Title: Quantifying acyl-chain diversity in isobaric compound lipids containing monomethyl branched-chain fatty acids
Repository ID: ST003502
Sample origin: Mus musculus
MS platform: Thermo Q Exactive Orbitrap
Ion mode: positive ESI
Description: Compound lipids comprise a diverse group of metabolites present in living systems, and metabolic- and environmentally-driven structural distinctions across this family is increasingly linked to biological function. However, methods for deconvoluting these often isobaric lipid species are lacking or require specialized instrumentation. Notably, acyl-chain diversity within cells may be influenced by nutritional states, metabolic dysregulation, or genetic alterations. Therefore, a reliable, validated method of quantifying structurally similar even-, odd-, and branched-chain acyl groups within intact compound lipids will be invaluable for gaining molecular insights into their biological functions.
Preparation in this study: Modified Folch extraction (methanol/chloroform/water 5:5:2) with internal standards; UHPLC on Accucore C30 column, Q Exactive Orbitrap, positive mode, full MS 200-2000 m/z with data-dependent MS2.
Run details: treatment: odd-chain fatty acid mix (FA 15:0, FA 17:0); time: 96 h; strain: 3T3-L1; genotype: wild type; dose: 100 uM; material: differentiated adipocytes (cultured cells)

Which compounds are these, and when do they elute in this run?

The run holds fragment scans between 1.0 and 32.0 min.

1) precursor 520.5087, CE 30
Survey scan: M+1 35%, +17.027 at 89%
strong (>30%): 264.268 [C18H34N+] 280.264 [C18H34NO+] 502.495 520.505 [precursor]
medium (5-30%): 92.008 95.085 [C7H11+] 121.101 [C9H13+] 252.268 [C17H34N+] 264.296 282.277
Which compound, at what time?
Ion formula C34H66NO2+; adduct and structure open. Confidence 1.00. Eluted at 65 s.

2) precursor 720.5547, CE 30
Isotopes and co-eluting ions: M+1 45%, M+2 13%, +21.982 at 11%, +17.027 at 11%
strong (>30%): 121.052 [C7H7NO+•] 164.989 184.073 [C5H15NO4P+] 232.283 333.353 483.878
Which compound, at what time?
phosphatidylcholine; PC 31:0; C39H78NO8P; [M+H]+. Eluted at 66 s.

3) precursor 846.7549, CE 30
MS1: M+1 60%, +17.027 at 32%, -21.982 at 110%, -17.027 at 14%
strong (>30%): 69.070 [C5H9+] 81.070 [C6H9+] 83.085 [C6H11+] 92.011 95.085 [C7H11+] 97.101 [C7H13+] 121.101 [C9H13+] 161.038 471.999 575.495
Annotation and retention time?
Ion C53H100NO6+, likely [M+NH4]+ of C53H96O6; structure open. Confidence 1.00. Eluted at 75 s.

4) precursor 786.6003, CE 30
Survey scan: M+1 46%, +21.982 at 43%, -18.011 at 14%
strong (>30%): 184.073 [C5H15NO4P+]
medium (5-30%): 86.096 [C5H12N+] 92.010 121.092 282.119 520.162 652.615
weak (<5%): 62.063 83.064
What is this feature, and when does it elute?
Lipid: PC 36:2 (C44H84NO8P, [M+H]+). Eluted at 64 s.

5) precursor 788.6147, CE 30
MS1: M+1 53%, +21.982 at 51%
strong (>30%): 184.073 [C5H15NO4P+]
medium (5-30%): 92.009 160.183 175.912 180.834 200.899 301.779 399.065 452.247 599.380
Which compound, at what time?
[M+H]+ of PC 36:1, C44H86NO8P (rule-based lipid annotation). Eluted at 107 s.

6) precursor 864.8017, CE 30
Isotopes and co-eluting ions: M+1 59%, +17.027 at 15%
strong (>30%): 95.085 [C7H11+] 565.519 [C36H69O4+] 577.518 [C37H69O4+] 591.533 [C38H71O4+]
medium (5-30%): 71.085 [C5H11+] 81.070 [C6H9+] 83.085 [C6H11+] 88.112 109.101 [C8H13+] 135.116 [C10H15+]
Which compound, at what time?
Ion formula C54H106NO6+; adduct and structure open. Confidence 1.00. Eluted at 73 s.

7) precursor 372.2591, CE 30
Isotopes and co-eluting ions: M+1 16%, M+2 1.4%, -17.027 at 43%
strong (>30%): 89.059 [C4H9O2+] 133.086 [C6H13O3+]
medium (5-30%): 59.049 [C3H7O+] 87.044 [C4H7O2+] 92.008 103.076 [C5H11O2+] 130.004 138.959 177.110 239.148 [C10H23O6+]
What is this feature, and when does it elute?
Ion C16H38NO8+, likely [M+NH4]+ of C16H34O8; structure open. Class: Organooxygen compounds. Confidence 0.96. Eluted at 148 s.
Possible structures for C16H34O8 [M+NH4]+ (probability): 8% COCCOCCOCCOCCOCCOCCOCCOC; 6% CC(O)COC(C)COCCOCCOCCOCCOCCO (in silico); 4% OCCCOCCOCCOCCOCCOCCOCCCO; 82% other

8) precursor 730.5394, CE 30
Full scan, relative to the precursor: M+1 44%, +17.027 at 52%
strong (>30%): 184.073 [C5H15NO4P+]
medium (5-30%): 86.096 [C5H12N+]
weak (<5%): 51.049 65.082 92.009 227.221 234.768 577.047 681.578 696.400
What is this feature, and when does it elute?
phosphatidylcholine; PC 32:2; C40H76NO8P; [M+H]+. Eluted at 77 s.
